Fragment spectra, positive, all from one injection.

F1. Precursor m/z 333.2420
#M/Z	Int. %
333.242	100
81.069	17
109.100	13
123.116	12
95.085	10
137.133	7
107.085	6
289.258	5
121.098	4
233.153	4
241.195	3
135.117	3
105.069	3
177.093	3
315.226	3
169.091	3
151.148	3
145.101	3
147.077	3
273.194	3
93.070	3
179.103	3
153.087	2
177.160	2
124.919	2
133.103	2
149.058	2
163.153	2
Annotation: Composition C21H33O3+; not identified further. Retention time: 9.1 min.
Annotated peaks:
- 81.069 C6H9+
- 93.070 C7H9+
- 95.085 C7H11+
- 105.069 C8H9+
- 107.085 C8H11+
- 109.100 C8H13+
- 123.116 C9H15+
- 135.117 C10H15+
- 137.133 C10H17+
- 145.101 C11H13+
- 149.058 C9H9O2+
- 151.148 C11H19+
- 233.153 C15H21O2+
- 241.195 C18H25+
- 333.242 C21H33O3+ (precursor)
Possible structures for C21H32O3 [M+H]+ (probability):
- Methoxycoronarin D, C=C1CCC2C(C)(C)CCCC2(C)C1CC=C1CC(OC)OC1=O: 0.19
- CC1(C)CCCC2(C)C1CCC1(CC1)C2CC=C1C(=O)OCC1O: 0.04
- something else: 0.77

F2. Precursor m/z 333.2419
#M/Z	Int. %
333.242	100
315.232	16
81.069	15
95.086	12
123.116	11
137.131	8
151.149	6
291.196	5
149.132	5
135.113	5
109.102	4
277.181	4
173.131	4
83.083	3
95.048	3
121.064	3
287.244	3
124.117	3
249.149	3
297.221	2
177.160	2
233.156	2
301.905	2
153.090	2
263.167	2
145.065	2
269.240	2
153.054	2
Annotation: Composition C21H33O3+; not identified further. Retention time: 9.2 min.
Annotated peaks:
- 81.069 C6H9+
- 95.048 C6H7O+
- 95.086 C7H11+
- 121.064 C8H9O+
- 123.116 C9H15+
- 137.131 C10H17+
- 145.065 C10H9O+
- 149.132 C11H17+
- 151.149 C11H19+
- 153.054 C8H9O3+
- 153.090 C9H13O2+
- 173.131 C13H17+
- 249.149 C15H21O3+
- 291.196 C18H27O3+
- 297.221 C21H29O+
- 315.232 C21H31O2+
- 333.242 C21H33O3+ (precursor)

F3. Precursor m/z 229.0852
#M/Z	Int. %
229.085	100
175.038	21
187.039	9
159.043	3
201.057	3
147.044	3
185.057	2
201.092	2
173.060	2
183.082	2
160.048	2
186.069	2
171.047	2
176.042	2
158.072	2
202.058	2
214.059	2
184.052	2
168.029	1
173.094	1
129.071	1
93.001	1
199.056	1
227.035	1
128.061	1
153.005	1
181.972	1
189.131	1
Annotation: Composition C14H13O3+; not identified further. Retention time: 9.3 min.
Annotated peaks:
- 129.071 C10H9+
- 147.044 C9H7O2+
- 159.043 C10H7O2+
- 173.060 C11H9O2+
- 173.094 C12H13O+
- 175.038 C10H7O3+
- 185.057 C12H9O2+
- 187.039 C11H7O3+
- 201.092 C13H13O2+
- 229.085 C14H13O3+ (precursor)

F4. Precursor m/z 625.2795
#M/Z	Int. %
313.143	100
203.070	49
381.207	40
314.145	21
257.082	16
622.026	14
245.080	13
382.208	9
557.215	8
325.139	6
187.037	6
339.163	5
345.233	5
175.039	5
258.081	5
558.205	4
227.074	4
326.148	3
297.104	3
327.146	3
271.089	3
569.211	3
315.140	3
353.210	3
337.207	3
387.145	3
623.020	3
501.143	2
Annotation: Composition C38H41O8+; not identified further. Class: Coumarins and derivatives. Retention time: 9.6 min.
Annotated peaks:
- 175.039 C10H7O3+
- 187.037 C11H7O3+
- 203.070 C12H11O3+
- 227.074 C7H15O8+
- 245.080 C14H13O4+
- 313.143 C19H21O4+
- 325.139 C20H21O4+
- 381.207 C24H29O4+
- 557.215 C33H33O8+

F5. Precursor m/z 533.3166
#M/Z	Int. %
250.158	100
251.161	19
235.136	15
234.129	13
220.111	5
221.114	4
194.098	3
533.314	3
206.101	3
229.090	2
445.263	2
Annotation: Unassigned. Retention time: 9.6 min.

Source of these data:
Sample origin: Citrus sinensis
Acquired on: maXis 4G
Preparation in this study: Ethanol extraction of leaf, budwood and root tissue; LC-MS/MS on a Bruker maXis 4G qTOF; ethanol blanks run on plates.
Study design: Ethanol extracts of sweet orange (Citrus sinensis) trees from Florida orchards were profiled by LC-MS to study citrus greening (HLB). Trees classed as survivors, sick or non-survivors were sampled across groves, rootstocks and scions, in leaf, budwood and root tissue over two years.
Sample: health: Sick; strain: Ruby Red scion; extract: ethanol; genotype: rootstock 897 (Cleo x Flying Dragon Trifoliate); disease rating: 4.5; material: Roots; setting: orchard grove
Project: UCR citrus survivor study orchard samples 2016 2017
